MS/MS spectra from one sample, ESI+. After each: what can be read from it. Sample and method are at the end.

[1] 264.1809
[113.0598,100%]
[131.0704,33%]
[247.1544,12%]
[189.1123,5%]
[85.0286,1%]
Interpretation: C12H26NO5+; most likely C12H22O5 as [M+NH4]+. No structure assigned. Estimated probability 0.96. RT 366 s.
Peaks:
- 247.1544: C12H23O5+ loss of NH3
- 189.1123: C9H17O4+ loss of C3H9NO
- 131.0704: C6H11O3+
- 113.0598: C6H9O2+

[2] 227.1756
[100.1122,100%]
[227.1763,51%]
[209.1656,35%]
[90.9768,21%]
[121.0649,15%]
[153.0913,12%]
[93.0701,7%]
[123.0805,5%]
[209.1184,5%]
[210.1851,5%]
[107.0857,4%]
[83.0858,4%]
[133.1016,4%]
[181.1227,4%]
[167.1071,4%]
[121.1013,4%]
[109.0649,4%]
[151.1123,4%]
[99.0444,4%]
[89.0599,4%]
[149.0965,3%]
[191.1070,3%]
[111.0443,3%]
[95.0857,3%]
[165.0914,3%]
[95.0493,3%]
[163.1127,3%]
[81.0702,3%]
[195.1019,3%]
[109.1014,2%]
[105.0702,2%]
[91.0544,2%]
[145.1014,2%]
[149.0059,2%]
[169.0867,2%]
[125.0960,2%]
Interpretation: The ion is C12H23N2O2+. Estimated probability 1.00. RT 363 s.
Peaks:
- 227.1763: precursor
- 209.1656: C12H21N2O+ loss of H2O
- 181.1227: C11H17O2+ loss of CH6N2
- 153.0913: C9H13O2+ loss of C3H10N2
- 133.1016: C10H13+ loss of C2H10N2O2
- 123.0805: C8H11O+
- 121.0649: C8H9O+
- 107.0857: C8H11+
- 100.1122: C6H14N+
- 93.0701: C7H9+
- 83.0858: C6H11+

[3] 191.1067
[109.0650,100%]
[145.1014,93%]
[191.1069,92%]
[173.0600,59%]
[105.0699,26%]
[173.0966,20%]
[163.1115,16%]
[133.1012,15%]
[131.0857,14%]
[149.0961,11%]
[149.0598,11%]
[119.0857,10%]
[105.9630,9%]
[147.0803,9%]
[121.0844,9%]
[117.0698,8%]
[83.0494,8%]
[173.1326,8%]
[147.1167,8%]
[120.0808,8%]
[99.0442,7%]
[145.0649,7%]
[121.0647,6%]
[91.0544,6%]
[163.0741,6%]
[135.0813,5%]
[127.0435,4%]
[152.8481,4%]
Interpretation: The ion is C12H15O2+. Estimated probability 1.00. RT 351 s.
Peaks:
- 191.1069: precursor
- 173.0966: C12H13O+ loss of H2O
- 163.1115: C11H15O+ loss of CO
- 149.0961: C10H13O+ loss of C2H2O
- 149.0598: C9H9O2+ loss of C3H6
- 147.1167: C11H15+ loss of CO2
- 147.0803: C10H11O+ loss of C2H4O
- 145.1014: C11H13+ loss of CH2O2
- 145.0649: C10H9O+ loss of C2H6O
- 135.0813: C9H11O+ loss of C3H4O
- 133.1012: C10H13+ loss of C2H2O2
- 131.0857: C10H11+ loss of C2H4O2
- 121.0647: C8H9O+ loss of C4H6O
- 119.0857: C9H11+ loss of C3H4O2
- 117.0698: C9H9+ loss of C3H6O2
- 109.0650: C7H9O+ loss of C5H6O
- 105.0699: C8H9+ loss of C4H6O2
- 99.0442: C5H7O2+ loss of C7H8
- 91.0544: C7H7+
- 83.0494: C5H7O+

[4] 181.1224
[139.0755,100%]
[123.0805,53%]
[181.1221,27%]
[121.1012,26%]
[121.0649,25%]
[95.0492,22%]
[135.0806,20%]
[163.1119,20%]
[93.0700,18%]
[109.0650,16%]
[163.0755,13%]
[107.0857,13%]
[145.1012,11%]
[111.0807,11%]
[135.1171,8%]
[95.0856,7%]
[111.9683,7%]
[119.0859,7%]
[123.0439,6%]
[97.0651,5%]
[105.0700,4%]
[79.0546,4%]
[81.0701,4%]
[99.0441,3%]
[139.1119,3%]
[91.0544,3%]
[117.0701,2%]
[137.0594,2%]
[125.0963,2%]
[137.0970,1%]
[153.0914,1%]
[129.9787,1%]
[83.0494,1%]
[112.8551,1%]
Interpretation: The ion is C11H17O2+. Estimated probability 1.00. RT 351 s.
Peaks:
- 181.1221: precursor
- 163.1119: C11H15O+ loss of H2O
- 145.1012: C11H13+ loss of 2 H2O
- 139.0755: C8H11O2+ loss of C3H6
- 135.1171: C10H15+ loss of CH2O2
- 135.0806: C9H11O+ loss of C2H6O
- 123.0805: C8H11O+ loss of C3H6O
- 123.0439: C7H7O2+ loss of C4H10
- 121.1012: C9H13+ loss of C2H4O2
- 121.0649: C8H9O+ loss of C3H8O
- 119.0859: C9H11+ loss of C2H6O2
- 111.0807: C7H11O+ loss of C4H6O
- 109.0650: C7H9O+ loss of C4H8O
- 107.0857: C8H11+ loss of C3H6O2
- 105.0700: C8H9+ loss of C3H8O2
- 97.0651: C6H9O+ loss of C5H8O
- 95.0856: C7H11+ loss of C4H6O2
- 95.0492: C6H7O+ loss of C5H10O
- 93.0700: C7H9+ loss of C4H8O2
- 81.0701: C6H9+
- 79.0546: C6H7+

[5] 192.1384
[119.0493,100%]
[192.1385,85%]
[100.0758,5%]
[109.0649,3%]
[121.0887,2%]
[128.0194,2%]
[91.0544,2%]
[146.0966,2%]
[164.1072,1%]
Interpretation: The ion is C12H18NO+. Class: Benzene and substituted derivatives. Estimated probability 1.00. RT 364 s.
Peaks:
- 192.1385: precursor
- 119.0493: C8H7O+ loss of C4H11N
- 100.0758: C5H10NO+ loss of C7H8

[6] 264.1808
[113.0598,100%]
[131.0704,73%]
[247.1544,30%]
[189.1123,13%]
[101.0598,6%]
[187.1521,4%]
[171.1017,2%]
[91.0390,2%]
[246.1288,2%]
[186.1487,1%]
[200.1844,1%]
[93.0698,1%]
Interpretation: C12H26NO5+; most likely C12H22O5 as [M+NH4]+. No structure assigned. Estimated probability 0.96. RT 358 s.
Peaks:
- 247.1544: C12H23O5+ loss of NH3
- 189.1123: C9H17O4+ loss of C3H9NO
- 131.0704: C6H11O3+
- 113.0598: C6H9O2+
- 101.0598: C5H9O2+

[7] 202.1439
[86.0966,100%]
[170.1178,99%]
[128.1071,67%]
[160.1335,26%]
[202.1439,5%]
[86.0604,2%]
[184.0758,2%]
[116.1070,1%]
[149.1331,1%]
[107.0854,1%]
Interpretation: C10H20NO3+; most likely C10H19NO3 as [M+H]+. No structure assigned. Class: Carboxylic acids and derivatives. Estimated probability 0.99. RT 366 s.
Peaks:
- 202.1439: precursor
- 170.1178: C9H16NO2+ loss of CH4O
- 160.1335: C8H18NO2+ loss of C2H2O
- 128.1071: C7H14NO+ loss of C3H6O2
- 86.0966: C5H12N+

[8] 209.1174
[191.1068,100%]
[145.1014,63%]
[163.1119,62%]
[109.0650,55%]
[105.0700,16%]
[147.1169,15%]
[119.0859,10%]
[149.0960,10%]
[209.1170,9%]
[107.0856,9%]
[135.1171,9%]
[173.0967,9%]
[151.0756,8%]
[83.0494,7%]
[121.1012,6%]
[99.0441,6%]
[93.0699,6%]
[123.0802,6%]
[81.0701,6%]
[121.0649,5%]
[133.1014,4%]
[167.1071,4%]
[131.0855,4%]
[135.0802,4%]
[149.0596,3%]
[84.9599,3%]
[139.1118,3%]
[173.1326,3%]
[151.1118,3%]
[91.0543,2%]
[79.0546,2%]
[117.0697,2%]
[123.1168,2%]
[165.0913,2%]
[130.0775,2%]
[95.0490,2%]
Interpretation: The ion is C12H17O3+. Estimated probability 1.00. RT 351 s.
Peaks:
- 209.1170: precursor
- 191.1068: C12H15O2+ loss of H2O
- 173.0967: C12H13O+ loss of 2 H2O
- 167.1071: C10H15O2+ loss of C2H2O
- 163.1119: C11H15O+ loss of CH2O2
- 151.0756: C9H11O2+ loss of C3H6O
- 149.0960: C10H13O+ loss of C2H4O2
- 147.1169: C11H15+ loss of CH2O3
- 145.1014: C11H13+ loss of CH2O2 + H2O
- 135.1171: C10H15+ loss of C2H2O3
- 135.0802: C9H11O+ loss of C3H6O2
- 133.1014: C10H13+ loss of C2H4O3
- 131.0855: C10H11+ loss of C2H6O3
- 123.0802: C8H11O+ loss of C4H6O2
- 121.1012: C9H13+ loss of C3H4O3
- 121.0649: C8H9O+ loss of C4H8O2
- 119.0859: C9H11+ loss of C3H6O3
- 109.0650: C7H9O+
- 107.0856: C8H11+
- 105.0700: C8H9+
- 99.0441: C5H7O2+
- 93.0699: C7H9+
- 83.0494: C5H7O+
- 81.0701: C6H9+

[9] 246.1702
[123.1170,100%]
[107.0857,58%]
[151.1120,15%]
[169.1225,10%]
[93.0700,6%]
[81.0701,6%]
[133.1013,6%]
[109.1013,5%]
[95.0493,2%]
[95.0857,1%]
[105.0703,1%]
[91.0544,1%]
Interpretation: The ion is C12H24NO4+. Class: Prenol lipids. Estimated probability 1.00. RT 360 s.
Peaks:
- 169.1225: C10H17O2+ loss of C2H7NO2
- 151.1120: C10H15O+ loss of C2H9NO3
- 133.1013: C10H13+
- 123.1170: C9H15+
- 109.1013: C8H13+
- 107.0857: C8H11+
- 93.0700: C7H9+
- 81.0701: C6H9+

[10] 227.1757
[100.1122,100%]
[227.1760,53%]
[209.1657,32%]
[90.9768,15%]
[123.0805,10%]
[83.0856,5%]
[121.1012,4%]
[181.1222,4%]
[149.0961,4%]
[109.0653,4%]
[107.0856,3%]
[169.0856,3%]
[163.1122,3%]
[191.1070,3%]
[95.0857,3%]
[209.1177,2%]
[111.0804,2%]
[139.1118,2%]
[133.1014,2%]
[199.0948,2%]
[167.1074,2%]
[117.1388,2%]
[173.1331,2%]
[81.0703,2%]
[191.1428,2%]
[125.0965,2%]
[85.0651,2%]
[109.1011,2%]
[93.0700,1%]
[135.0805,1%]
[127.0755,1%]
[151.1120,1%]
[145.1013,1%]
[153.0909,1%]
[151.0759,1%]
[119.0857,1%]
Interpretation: The ion is C12H23N2O2+. Estimated probability 1.00. RT 357 s.
Peaks:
- 227.1760: precursor
- 209.1657: C12H21N2O+ loss of H2O
- 181.1222: C11H17O2+ loss of CH6N2
- 123.0805: C8H11O+
- 121.1012: C9H13+
- 100.1122: C6H14N+
- 83.0856: C6H11+

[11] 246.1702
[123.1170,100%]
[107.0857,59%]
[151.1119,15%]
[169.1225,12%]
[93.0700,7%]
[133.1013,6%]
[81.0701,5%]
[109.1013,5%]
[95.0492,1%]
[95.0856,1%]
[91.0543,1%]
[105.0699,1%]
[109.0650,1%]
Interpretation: The ion is C12H24NO4+. Class: Prenol lipids. Estimated probability 1.00. RT 355 s.
Peaks:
- 169.1225: C10H17O2+ loss of C2H7NO2
- 151.1119: C10H15O+ loss of C2H9NO3
- 133.1013: C10H13+
- 123.1170: C9H15+
- 109.1013: C8H13+
- 107.0857: C8H11+
- 93.0700: C7H9+
- 81.0701: C6H9+

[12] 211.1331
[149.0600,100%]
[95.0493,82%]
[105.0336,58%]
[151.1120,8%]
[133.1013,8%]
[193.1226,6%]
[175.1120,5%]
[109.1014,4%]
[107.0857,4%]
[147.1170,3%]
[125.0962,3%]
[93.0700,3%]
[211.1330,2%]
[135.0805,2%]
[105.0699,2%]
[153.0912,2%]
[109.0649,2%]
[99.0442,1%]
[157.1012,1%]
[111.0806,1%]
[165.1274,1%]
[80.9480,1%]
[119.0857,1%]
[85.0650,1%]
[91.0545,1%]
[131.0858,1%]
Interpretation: The ion is C12H19O3+. Estimated probability 1.00. RT 365 s.
Peaks:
- 211.1330: precursor
- 193.1226: C12H17O2+ loss of H2O
- 175.1120: C12H15O+ loss of 2 H2O
- 151.1120: C10H15O+ loss of C2H4O2
- 149.0600: C9H9O2+ loss of C3H10O
- 133.1013: C10H13+ loss of C2H6O3
- 109.1014: C8H13+
- 105.0336: C7H5O+
- 95.0493: C6H7O+

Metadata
Source given for the study: environmental samples
MS platform: Q Exactive
Setting: coral reef
Material: reef water dissolved organic matter
Data set: Moorea2021 Diel PearlJam Recharge
